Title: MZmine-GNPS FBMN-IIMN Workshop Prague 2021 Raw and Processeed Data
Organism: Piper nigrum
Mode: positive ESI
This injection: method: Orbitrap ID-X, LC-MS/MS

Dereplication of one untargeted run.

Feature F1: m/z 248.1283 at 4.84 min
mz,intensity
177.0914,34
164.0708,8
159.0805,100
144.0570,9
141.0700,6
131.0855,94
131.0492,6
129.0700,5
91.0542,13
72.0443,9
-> The ion is C14H18NO3+. (p = 1.00).
Fragment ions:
  177.0914 C11H13O2+ loss of C3H5NO
  164.0708 C9H10NO2+ loss of C5H8O
  159.0805 C11H11O+ loss of C3H7NO2
  141.0700 C11H9+ loss of C3H9NO3
  131.0855 C10H11+ loss of C4H7NO3
  131.0492 C9H7O+ loss of C5H11NO2
  129.0700 C10H9+ loss of C4H9NO3
  91.0542 C7H7+ loss of C7H11NO3
  72.0443 C3H6NO+ loss of C11H12O2

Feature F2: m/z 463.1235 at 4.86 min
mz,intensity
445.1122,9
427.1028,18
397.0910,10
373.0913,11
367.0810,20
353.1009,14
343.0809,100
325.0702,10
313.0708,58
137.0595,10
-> The ion is C22H23O11+. (p = 1.00).
Fragment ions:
  445.1122 C22H21O10+ loss of H2O
  427.1028 C22H19O9+ loss of 2 H2O
  397.0910 C21H17O8+ loss of CH6O3
  373.0913 C19H17O8+ loss of C3H6O3
  367.0810 C20H15O7+ loss of C2H8O4
  353.1009 C20H17O6+ loss of C2H6O5
  343.0809 C18H15O7+ loss of C4H8O4
  325.0702 C18H13O6+ loss of C4H10O5
  313.0708 C17H13O6+ loss of C5H10O5
  137.0595 C8H9O2+

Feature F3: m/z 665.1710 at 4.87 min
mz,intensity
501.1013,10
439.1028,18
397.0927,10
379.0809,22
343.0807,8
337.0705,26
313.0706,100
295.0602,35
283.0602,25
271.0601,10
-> Ion C30H33O17+, likely [M+H]+ of C30H32O17; structure open. (p = 0.97).
Fragment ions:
  501.1013 C24H21O12+ loss of C6H12O5
  439.1028 C23H19O9+
  379.0809 C21H15O7+
  343.0807 C18H15O7+
  337.0705 C19H13O6+
  313.0706 C17H13O6+
  295.0602 C17H11O5+
  283.0602 C16H11O5+
  271.0601 C15H11O5+
Possible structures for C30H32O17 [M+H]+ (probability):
  CC1OC(OC2C(c3c(O)cc(O)c4c(=O)cc(-c5ccc(O)cc5)oc34)OC(COC(=O)CC(=O)O)C(O)C2O)C(O)C(O)C1O (in silico): 0.19
  not listed: 0.81

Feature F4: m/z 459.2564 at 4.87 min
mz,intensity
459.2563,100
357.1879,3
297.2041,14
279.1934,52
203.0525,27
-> Ion C21H40NaO9+, likely [M+Na]+ of C21H40O9; structure open. (p = 0.97).
Fragment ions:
  459.2563 C21H40NaO9+ (precursor)
  357.1879 C16H30NaO7+ loss of C5H10O2
  297.2041 C17H29O4+ loss of C4H11NaO5
  279.1934 C15H28NaO3+ loss of C6H12O6
  203.0525 C6H12NaO6+

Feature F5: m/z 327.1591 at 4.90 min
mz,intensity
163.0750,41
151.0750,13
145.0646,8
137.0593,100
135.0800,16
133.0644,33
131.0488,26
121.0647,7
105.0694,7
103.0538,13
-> The ion is C20H23O4+. (p = 1.00).
Fragment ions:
  163.0750 C10H11O2+ loss of C10H12O2
  151.0750 C9H11O2+ loss of C11H12O2
  145.0646 C10H9O+ loss of C10H14O3
  137.0593 C8H9O2+ loss of C12H14O2
  135.0800 C9H11O+ loss of C11H12O3
  133.0644 C9H9O+ loss of C11H14O3
  131.0488 C9H7O+ loss of C11H16O3
  121.0647 C8H9O+
  105.0694 C8H9+
  103.0538 C8H7+
Possible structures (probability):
  Secoisolariciresinol, COc1cc(CC(CO)C(CO)Cc2ccc(O)c(OC)c2)ccc1O as [M+H-2H2O]+: 0.30
  COc1ccc2c(c1)CC(C1COc3ccc(OC)cc3C1)CO2 as [M+H]+: 0.03
  not listed: 0.67

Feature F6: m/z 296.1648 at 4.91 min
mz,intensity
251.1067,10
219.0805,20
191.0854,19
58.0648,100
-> Ion C19H22NO2+, likely [M]+ of C19H22NO2; structure open. Class: Aporphines. (p = 0.98).
Fragment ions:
  251.1067 C17H15O2+ loss of C2H7N
  219.0805 C16H11O+ loss of C3H11NO
  191.0854 C15H11+ loss of C4H11NO2
  58.0648 C3H8N+
Possible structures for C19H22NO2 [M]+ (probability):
  COc1ccc2c(c1O)-c1cccc3c1C(C2)[N+](C)(C)CC3: 0.14
  COc1cc2c3c(c1O)-c1ccccc1CC3[N+](C)(C)CC2 (in silico): 0.12
  Annonamine, COc1c(O)cc2c3c1-c1ccccc1CC3[N+](C)(C)CC2: 0.08
  not listed: 0.66

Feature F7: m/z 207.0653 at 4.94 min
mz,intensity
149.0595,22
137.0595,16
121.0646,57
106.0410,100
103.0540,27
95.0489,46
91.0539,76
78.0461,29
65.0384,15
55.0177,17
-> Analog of 5,7-Dimethoxyphthalide (COc1cc2c(c(OC)c1)C(=O)OC2); mass difference +12.0000, +C. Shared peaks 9, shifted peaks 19. Ion C11H11O4+, neutral C11H10O4. The link is tentative.
Fragment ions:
  149.0595 C9H9O2+ loss of C2H2O2
  137.0595 C8H9O2+ loss of C3H2O2
  121.0646 C8H9O+ loss of C3H2O3
  106.0410 C7H6O+•
  103.0540 C8H7+ loss of C3H4O4
  95.0489 C6H7O+ loss of C5H4O3
  91.0539 C7H7+ loss of C4H4O4
  78.0461 C6H6+•
  65.0384 C5H5+ loss of C6H6O4
  55.0177 C3H3O+ loss of C8H8O3

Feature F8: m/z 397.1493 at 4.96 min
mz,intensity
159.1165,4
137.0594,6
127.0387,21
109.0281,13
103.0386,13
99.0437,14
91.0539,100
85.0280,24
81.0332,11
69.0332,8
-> The ion is C19H25O9+. (p = 0.99).
Fragment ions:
  159.1165 C12H15+
  137.0594 C8H9O2+
  127.0387 C6H7O3+
  109.0281 C6H5O2+
  103.0386 C4H7O3+
  99.0437 C5H7O2+
  91.0539 C7H7+
  85.0280 C4H5O2+
  81.0332 C5H5O+
  69.0332 C4H5O+
Possible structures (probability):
  CC(O)(CC(=O)O)CC(=O)OCC1OC(OCc2ccccc2)C(O)C(O)C1O as [M+H-H2O]+: 0.30
  CC(=O)OCC1OC(OCc2ccccc2)C(O)C(OC(C)=O)C1OC(C)=O as [M+H]+: 0.12
  not listed: 0.58

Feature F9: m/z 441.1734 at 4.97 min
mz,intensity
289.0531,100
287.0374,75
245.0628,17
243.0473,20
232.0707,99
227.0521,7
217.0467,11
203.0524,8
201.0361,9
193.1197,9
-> Ion C19H30NaO10+, likely [M+Na]+ of C19H30O10; structure open. This ion alone may not settle the call. (p = 0.92).
Fragment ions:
  289.0531 C9H14NaO9+ loss of C10H16O
  287.0374 C9H12NaO9+ loss of C10H18O
  245.0628 C8H14NaO7+ loss of C11H16O3
  243.0473 C8H12NaO7+ loss of C11H18O3
  232.0707 C11H13NaO4+•
  227.0521 C8H12NaO6+
  217.0467 C10H10NaO4+
  203.0524 C6H12NaO6+
  201.0361 C6H10NaO6+
  193.1197 C10H18NaO2+

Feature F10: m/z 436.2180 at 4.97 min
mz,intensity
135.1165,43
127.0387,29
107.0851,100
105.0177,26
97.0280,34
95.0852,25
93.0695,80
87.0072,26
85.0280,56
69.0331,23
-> Ion C19H34NO10+, likely [M+NH4]+ of C19H30O10; structure open. (p = 0.98).
Fragment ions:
  135.1165 C10H15+
  127.0387 C6H7O3+
  107.0851 C8H11+
  105.0177 C3H5O4+
  97.0280 C5H5O2+
  95.0852 C7H11+
  93.0695 C7H9+
  87.0072 C3H3O3+
  85.0280 C4H5O2+
  69.0331 C4H5O+
Possible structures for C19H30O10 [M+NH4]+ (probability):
  CC(C)C1=CC(OC2OC(COC(=O)CC(=O)O)C(O)C(O)C2O)C(C)(O)CC1: 0.11
  CC(C)C1=C(OC2OC(COC(=O)CC(=O)O)C(O)C(O)C2O)CC(C)(O)CC1: 0.04
  not listed: 0.85

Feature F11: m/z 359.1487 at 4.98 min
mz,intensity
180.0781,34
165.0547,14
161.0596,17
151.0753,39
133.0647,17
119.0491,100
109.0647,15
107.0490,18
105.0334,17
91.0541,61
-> The ion is C20H23O6+. (p = 0.98).
Fragment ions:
  180.0781 C10H12O3+•
  165.0547 C9H9O3+ loss of C11H14O3
  161.0596 C10H9O2+ loss of C10H14O4
  151.0753 C9H11O2+
  133.0647 C9H9O+
  119.0491 C8H7O+
  109.0647 C7H9O+
  107.0490 C7H7O+
  105.0334 C7H5O+
  91.0541 C7H7+
Possible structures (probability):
  COc1cc(C2Oc3cc(C=CCO)ccc3OC2C)cc(OC)c1O as [M+H]+ (in silico): 0.11
  COc1cc(C(O)C(CO)Oc2ccc(C=CCO)cc2OC)ccc1O as [M+H-H2O]+: 0.09
  not listed: 0.80

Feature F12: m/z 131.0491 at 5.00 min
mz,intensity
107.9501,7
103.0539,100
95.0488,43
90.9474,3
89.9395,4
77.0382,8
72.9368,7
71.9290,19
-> The ion is C9H7O+. (p = 1.00).
Fragment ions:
  103.0539 C8H7+ loss of CO
  77.0382 C6H5+ loss of C3H2O

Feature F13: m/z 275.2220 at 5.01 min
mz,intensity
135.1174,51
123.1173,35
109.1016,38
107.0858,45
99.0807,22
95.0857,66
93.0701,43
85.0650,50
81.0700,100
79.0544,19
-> Ion C15H31O4+, likely [M+H]+ of C15H30O4; structure open. (p = 0.96).
Fragment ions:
  135.1174 C10H15+ loss of C5H16O4
  123.1173 C9H15+ loss of C6H16O4
  109.1016 C8H13+ loss of C7H18O4
  107.0858 C8H11+ loss of C7H20O4
  99.0807 C6H11O+ loss of C9H20O3
  95.0857 C7H11+ loss of C8H20O4
  93.0701 C7H9+ loss of C8H22O4
  85.0650 C5H9O+ loss of C10H22O3
  81.0700 C6H9+ loss of C9H22O4
  79.0544 C6H7+ loss of C9H24O4

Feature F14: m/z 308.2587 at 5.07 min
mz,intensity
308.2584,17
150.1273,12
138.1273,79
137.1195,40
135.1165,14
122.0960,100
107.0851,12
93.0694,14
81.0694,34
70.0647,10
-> The ion is C19H34NO2+. (p = 1.00).
Fragment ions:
  308.2584 C19H34NO2+ (precursor)
  150.1273 C10H16N+ loss of C9H18O2
  138.1273 C9H16N+ loss of C10H18O2
  135.1165 C10H15+ loss of C9H19NO2
  122.0960 C8H12N+ loss of C11H22O2
  107.0851 C8H11+
  93.0694 C7H9+
  81.0694 C6H9+
  70.0647 C4H8N+

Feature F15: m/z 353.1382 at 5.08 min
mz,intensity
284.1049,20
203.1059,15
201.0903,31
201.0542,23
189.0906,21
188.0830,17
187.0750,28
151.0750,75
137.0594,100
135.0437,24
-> The ion is C21H21O5+. (p = 1.00).
Fragment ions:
  203.1059 C13H15O2+ loss of C8H6O3
  201.0903 C13H13O2+ loss of C8H8O3
  201.0542 C12H9O3+ loss of C9H12O2
  189.0906 C12H13O2+ loss of C9H8O3
  188.0830 C12H12O2+•
  187.0750 C12H11O2+ loss of C9H10O3
  151.0750 C9H11O2+
  137.0594 C8H9O2+
  135.0437 C8H7O2+

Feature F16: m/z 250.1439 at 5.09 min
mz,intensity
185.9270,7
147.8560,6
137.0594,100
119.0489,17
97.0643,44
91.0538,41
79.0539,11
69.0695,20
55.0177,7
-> The ion is C14H20NO3+. (p = 1.00).
Fragment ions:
  137.0594 C8H9O2+ loss of C6H11NO
  119.0489 C8H7O+ loss of C6H13NO2
  97.0643 C6H9O+ loss of C8H11NO2
  91.0538 C7H7+ loss of C7H13NO3
  79.0539 C6H7+ loss of C8H13NO3
  69.0695 C5H9+ loss of C9H11NO3
  55.0177 C3H3O+ loss of C11H17NO2

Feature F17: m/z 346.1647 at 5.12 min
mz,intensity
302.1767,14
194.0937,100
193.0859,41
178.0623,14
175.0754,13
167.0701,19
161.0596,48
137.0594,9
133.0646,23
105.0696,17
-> The ion is C19H24NO5+. (p = 0.98).
Fragment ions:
  194.0937 C11H14O3+•
  193.0859 C11H13O3+ loss of C8H11NO2
  178.0623 C10H10O3+•
  175.0754 C11H11O2+ loss of C8H13NO3
  167.0701 C9H11O3+ loss of C10H13NO2
  161.0596 C10H9O2+ loss of C9H15NO3
  137.0594 C8H9O2+
  133.0646 C9H9O+
  105.0696 C8H9+

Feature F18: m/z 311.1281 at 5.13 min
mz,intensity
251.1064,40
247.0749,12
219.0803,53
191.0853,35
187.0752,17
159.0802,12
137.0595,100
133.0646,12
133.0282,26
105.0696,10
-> The ion is C19H19O4+. (p = 1.00).
Fragment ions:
  251.1064 C17H15O2+ loss of C2H4O2
  247.0749 C17H11O2+ loss of C2H8O2
  219.0803 C16H11O+ loss of C3H8O3
  191.0853 C15H11+ loss of C4H8O4
  187.0752 C12H11O2+ loss of C7H8O2
  159.0802 C11H11O+ loss of C8H8O3
  137.0595 C8H9O2+ loss of C11H10O2
  133.0646 C9H9O+ loss of C10H10O3
  133.0282 C8H5O2+ loss of C11H14O2
  105.0696 C8H9+

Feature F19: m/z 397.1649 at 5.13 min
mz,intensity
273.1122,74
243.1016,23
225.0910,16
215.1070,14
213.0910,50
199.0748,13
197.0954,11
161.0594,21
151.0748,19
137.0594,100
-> The ion is C23H25O6+. (p = 0.98).
Fragment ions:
  273.1122 C16H17O4+ loss of C7H8O2
  243.1016 C15H15O3+ loss of C8H10O3
  225.0910 C15H13O2+ loss of C8H12O4
  215.1070 C14H15O2+ loss of C9H10O4
  213.0910 C14H13O2+ loss of C9H12O4
  199.0748 C13H11O2+ loss of C10H14O4
  197.0954 C14H13O+
  161.0594 C10H9O2+
  151.0748 C9H11O2+
  137.0594 C8H9O2+

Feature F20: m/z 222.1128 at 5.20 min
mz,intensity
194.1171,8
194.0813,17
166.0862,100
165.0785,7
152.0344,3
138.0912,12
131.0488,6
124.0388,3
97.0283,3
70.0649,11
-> Ion C12H16NO3+, likely [M+H]+ of C12H15NO3; structure open. (p = 0.71).
Fragment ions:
  194.1171 C11H16NO2+ loss of CO
  194.0813 C10H12NO3+ loss of C2H4
  166.0862 C9H12NO2+ loss of C3H4O
  138.0912 C8H12NO+ loss of C4H4O2
  131.0488 C9H7O+ loss of C3H9NO2
  70.0649 C4H8N+ loss of C8H8O3

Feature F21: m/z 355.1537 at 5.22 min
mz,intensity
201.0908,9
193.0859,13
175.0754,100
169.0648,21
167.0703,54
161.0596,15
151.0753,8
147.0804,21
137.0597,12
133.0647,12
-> The ion is C21H23O5+. (p = 0.99).
Fragment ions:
  201.0908 C13H13O2+ loss of C8H10O3
  193.0859 C11H13O3+ loss of C10H10O2
  175.0754 C11H11O2+ loss of C10H12O3
  169.0648 C12H9O+ loss of C9H14O4
  167.0703 C9H11O3+ loss of C12H12O2
  161.0596 C10H9O2+ loss of C11H14O3
  151.0753 C9H11O2+
  147.0804 C10H11O+
  137.0597 C8H9O2+
  133.0647 C9H9O+

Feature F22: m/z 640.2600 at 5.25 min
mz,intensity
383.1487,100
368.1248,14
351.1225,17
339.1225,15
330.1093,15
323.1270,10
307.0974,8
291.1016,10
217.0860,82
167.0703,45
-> Ion C30H42NO14+, likely [M+NH4]+ of C30H38O14; structure open. (p = 0.99).
Fragment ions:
  383.1487 C22H23O6+
  368.1248 C21H20O6+•
  351.1225 C21H19O5+
  339.1225 C20H19O5+
  330.1093 C18H18O6+•
  323.1270 C20H19O4+
  291.1016 C19H15O3+
  217.0860 C13H13O3+
  167.0703 C9H11O3+
Possible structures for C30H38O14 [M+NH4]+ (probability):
  COc1cc(C2OCC3C(c4cc(OC)c(OC5OC(COC(C)=O)C(O)C(O)C5O)c(OC)c4)OCC23)cc(OC)c1O: 0.12
  not listed: 0.88

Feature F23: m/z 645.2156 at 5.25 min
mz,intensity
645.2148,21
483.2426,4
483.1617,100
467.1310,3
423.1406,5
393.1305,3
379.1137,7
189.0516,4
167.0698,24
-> Ion C30H38NaO14+, likely [M+Na]+ of C30H38O14; structure open. (p = 0.96).
Fragment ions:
  645.2148 C30H38NaO14+ (precursor)
  483.1617 C24H28NaO9+ loss of C6H10O5
  423.1406 C22H24NaO7+
  379.1137 C20H20NaO6+
  189.0516 C9H10NaO3+
  167.0698 C9H11O3+

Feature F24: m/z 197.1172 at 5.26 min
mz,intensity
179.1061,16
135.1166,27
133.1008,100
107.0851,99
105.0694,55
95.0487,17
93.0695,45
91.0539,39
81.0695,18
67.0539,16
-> Ion C11H17O3+, likely [M+H]+ of C11H16O3; structure open. (p = 0.95).
Fragment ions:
  179.1061 C11H15O2+ loss of H2O
  135.1166 C10H15+ loss of CH2O3
  133.1008 C10H13+ loss of CH2O2 + H2O
  107.0851 C8H11+ loss of C3H6O3
  105.0694 C8H9+ loss of C3H8O3
  95.0487 C6H7O+ loss of C5H10O2
  93.0695 C7H9+ loss of C4H8O3
  91.0539 C7H7+ loss of C4H10O3
  81.0695 C6H9+ loss of C5H8O3
  67.0539 C5H7+ loss of C6H10O3
Possible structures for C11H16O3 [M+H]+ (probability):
  Loliolide, CC1(C)CC(O)CC2(C)OC(=O)C=C12: 0.28
  9-ethyl-8-hydroxy-4-oxatricyclo[5.2.1.02,6]decan-3-one, CCC1C(O)C2CC1C1C(=O)OCC21: 0.09
  8-hydroxy-5,5-dimethyl-4-oxatricyclo[5.2.1.02,6]decan-3-one, CC1(C)OC(=O)C2C3CC(O)C(C3)C21: 0.07
  8-ethyl-9-hydroxy-4-oxatricyclo[5.2.1.02,6]decan-3-one, CCC1C(O)C2CC1C1COC(=O)C21: 0.06
  not listed: 0.50

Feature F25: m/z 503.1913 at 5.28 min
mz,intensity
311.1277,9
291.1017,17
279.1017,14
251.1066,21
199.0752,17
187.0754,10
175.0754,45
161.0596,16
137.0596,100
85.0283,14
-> The ion is C26H31O10+. (p = 1.00).
Fragment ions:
  311.1277 C19H19O4+ loss of C7H12O6
  291.1017 C19H15O3+
  279.1017 C18H15O3+
  251.1066 C17H15O2+
  199.0752 C13H11O2+
  187.0754 C12H11O2+
  175.0754 C11H11O2+
  161.0596 C10H9O2+
  137.0596 C8H9O2+
  85.0283 C4H5O2+

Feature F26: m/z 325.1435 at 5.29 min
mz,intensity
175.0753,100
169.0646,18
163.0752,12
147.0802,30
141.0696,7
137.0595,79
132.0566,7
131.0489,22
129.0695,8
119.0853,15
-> The ion is C20H21O4+. (p = 0.99).
Fragment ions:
  175.0753 C11H11O2+ loss of C9H10O2
  169.0646 C12H9O+ loss of C8H12O3
  163.0752 C10H11O2+ loss of C10H10O2
  147.0802 C10H11O+ loss of C10H10O3
  141.0696 C11H9+ loss of C9H12O4
  137.0595 C8H9O2+ loss of C12H12O2
  131.0489 C9H7O+ loss of C11H14O3
  129.0695 C10H9+ loss of C10H12O4
  119.0853 C9H11+

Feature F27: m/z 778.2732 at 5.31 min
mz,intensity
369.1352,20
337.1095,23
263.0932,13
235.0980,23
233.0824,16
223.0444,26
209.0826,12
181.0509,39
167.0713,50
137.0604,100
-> Not annotated.

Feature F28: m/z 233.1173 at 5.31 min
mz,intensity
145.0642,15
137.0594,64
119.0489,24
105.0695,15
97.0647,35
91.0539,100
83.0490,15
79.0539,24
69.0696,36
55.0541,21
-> The ion is C14H17O3+. (p = 1.00).
Fragment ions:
  145.0642 C10H9O+ loss of C4H8O2
  137.0594 C8H9O2+ loss of C6H8O
  119.0489 C8H7O+ loss of C6H10O2
  105.0695 C8H9+ loss of C6H8O3
  97.0647 C6H9O+ loss of C8H8O2
  91.0539 C7H7+ loss of C7H10O3
  83.0490 C5H7O+ loss of C9H10O2
  79.0539 C6H7+ loss of C8H10O3
  69.0696 C5H9+ loss of C9H8O3
  55.0541 C4H7+ loss of C10H10O3

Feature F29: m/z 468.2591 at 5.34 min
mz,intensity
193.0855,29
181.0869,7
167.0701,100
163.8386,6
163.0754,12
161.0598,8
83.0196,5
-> Ion C24H38NO8+, likely [M+NH4]+ of C24H34O8; structure open. (p = 0.93).
Fragment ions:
  193.0855 C11H13O3+
  167.0701 C9H11O3+
  163.0754 C10H11O2+
  161.0598 C10H9O2+
Possible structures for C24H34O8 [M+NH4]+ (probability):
  COCC(Cc1cc(OC)c(O)c(OC)c1)C(COC)Cc1cc(OC)c(O)c(OC)c1 (in silico): 0.09
  COc1cc(CC(CCO)C(O)CC(O)CCc2cc(OC)c(O)c(OC)c2)ccc1O: 0.06
  not listed: 0.85

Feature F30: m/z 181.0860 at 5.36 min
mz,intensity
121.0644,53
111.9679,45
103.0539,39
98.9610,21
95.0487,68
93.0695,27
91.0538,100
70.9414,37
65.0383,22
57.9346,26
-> The ion is C10H13O3+. (p = 1.00).
Fragment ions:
  121.0644 C8H9O+ loss of C2H4O2
  103.0539 C8H7+ loss of C2H6O3
  95.0487 C6H7O+ loss of C4H6O2
  93.0695 C7H9+ loss of C3H4O3
  91.0538 C7H7+ loss of C3H6O3
  65.0383 C5H5+ loss of C5H8O3

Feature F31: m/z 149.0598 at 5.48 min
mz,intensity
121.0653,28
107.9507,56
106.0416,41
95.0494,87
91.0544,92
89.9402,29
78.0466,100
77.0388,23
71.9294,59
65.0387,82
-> The ion is C9H9O2+. (p = 1.00).
Fragment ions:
  121.0653 C8H9O+ loss of CO
  106.0416 C7H6O+•
  95.0494 C6H7O+ loss of C3H2O
  91.0544 C7H7+ loss of C2H2O2
  78.0466 C6H6+•
  77.0388 C6H5+ loss of C3H4O2
  65.0387 C5H5+ loss of C4H4O2

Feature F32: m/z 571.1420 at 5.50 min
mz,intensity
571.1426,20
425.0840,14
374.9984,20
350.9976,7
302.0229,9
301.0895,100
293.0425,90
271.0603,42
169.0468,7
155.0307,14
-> Ion C26H28NaO13+, likely [M+Na]+ of C26H28O13; structure open. Class: Flavonoids. (p = 0.99).
Fragment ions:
  571.1426 C26H28NaO13+ (precursor)
  425.0840 C20H18NaO9+ loss of C6H10O4
  301.0895 C11H18NaO8+
  293.0425 C17H9O5+
  271.0603 C15H11O5+
  169.0468 C6H10NaO4+
  155.0307 C5H8NaO4+

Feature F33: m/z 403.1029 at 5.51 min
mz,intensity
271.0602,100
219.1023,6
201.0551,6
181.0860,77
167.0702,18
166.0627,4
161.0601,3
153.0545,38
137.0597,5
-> Ion C20H19O9+, likely [M+H]+ of C20H18O9; structure open. (p = 0.95).
Fragment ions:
  271.0602 C15H11O5+ loss of C5H8O4
  181.0860 C10H13O3+
  167.0702 C9H11O3+
  153.0545 C8H9O3+
  137.0597 C8H9O2+
Possible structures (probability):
  Frangulin B, Cc1cc(O)c2c(c1)C(=O)c1cc(OC3OCC(O)(CO)C3O)cc(O)c1C2=O as [M+H]+: 0.43
  Taccalin, Oc1ccc(-c2[o+]c3cc(O)cc(O)c3cc2OC2OCC(O)C(O)C2O)cc1 as [M]+: 0.04
  OCC1OC(Oc2cc3c(O)cc(O)cc3[o+]c2-c2ccc(O)cc2)C(O)C1O as [M]+: 0.04
  not listed: 0.49

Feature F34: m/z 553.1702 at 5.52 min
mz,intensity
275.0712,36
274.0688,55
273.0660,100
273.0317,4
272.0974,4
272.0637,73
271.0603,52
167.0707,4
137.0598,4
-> No annotation.

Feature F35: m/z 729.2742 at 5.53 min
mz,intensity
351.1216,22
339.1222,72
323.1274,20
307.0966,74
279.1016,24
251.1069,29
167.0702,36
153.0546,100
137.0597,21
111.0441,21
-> The ion is C37H45O15+. (p = 0.92).
Fragment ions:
  351.1216 C21H19O5+
  339.1222 C20H19O5+
  323.1274 C20H19O4+
  307.0966 C19H15O4+
  279.1016 C18H15O3+
  251.1069 C17H15O2+
  167.0702 C9H11O3+
  153.0546 C8H9O3+
  137.0597 C8H9O2+
  111.0441 C6H7O2+

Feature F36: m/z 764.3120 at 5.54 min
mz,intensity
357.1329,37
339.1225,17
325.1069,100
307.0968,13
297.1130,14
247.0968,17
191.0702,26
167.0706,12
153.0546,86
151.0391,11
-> Ion C37H50NO16+, likely [M+NH4]+ of C37H46O16; structure open. (p = 0.93).
Fragment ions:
  357.1329 C20H21O6+
  339.1225 C20H19O5+
  325.1069 C19H17O5+
  307.0968 C19H15O4+
  297.1130 C21H15NO+•
  191.0702 C11H11O3+
  167.0706 C9H11O3+
  153.0546 C8H9O3+
  151.0391 C8H7O3+
Possible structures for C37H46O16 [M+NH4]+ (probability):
  COc1cc(C(O)C(CO)Oc2c(OC)cc(C3Oc4c(OC)cc(C=CCO)cc4C3COC3OC(CO)C(O)C(O)C3O)cc2OC)ccc1O: 0.12
  COc1cc(C(O)C(CO)Oc2c(OC)cc(C3Oc4c(OC)cc(C=CCO)cc4C3CO)cc2OC)ccc1OC1OC(CO)C(O)C(O)C1O (in silico): 0.03
  not listed: 0.85

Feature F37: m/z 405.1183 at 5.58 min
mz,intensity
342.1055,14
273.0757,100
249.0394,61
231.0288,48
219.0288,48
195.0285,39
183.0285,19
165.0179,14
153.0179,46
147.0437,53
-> Ion C20H21O9+, likely [M+H]+ of C20H20O9; structure open. (p = 0.96).
Fragment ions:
  273.0757 C15H13O5+ loss of C5H8O4
  249.0394 C12H9O6+ loss of C8H12O3
  231.0288 C12H7O5+ loss of C8H14O4
  219.0288 C11H7O5+ loss of C9H14O4
  195.0285 C9H7O5+
  183.0285 C8H7O5+
  165.0179 C8H5O4+
  153.0179 C7H5O4+
  147.0437 C9H7O2+

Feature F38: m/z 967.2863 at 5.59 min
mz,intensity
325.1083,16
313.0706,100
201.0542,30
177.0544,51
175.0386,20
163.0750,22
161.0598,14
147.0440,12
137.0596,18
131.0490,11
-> Unassigned.
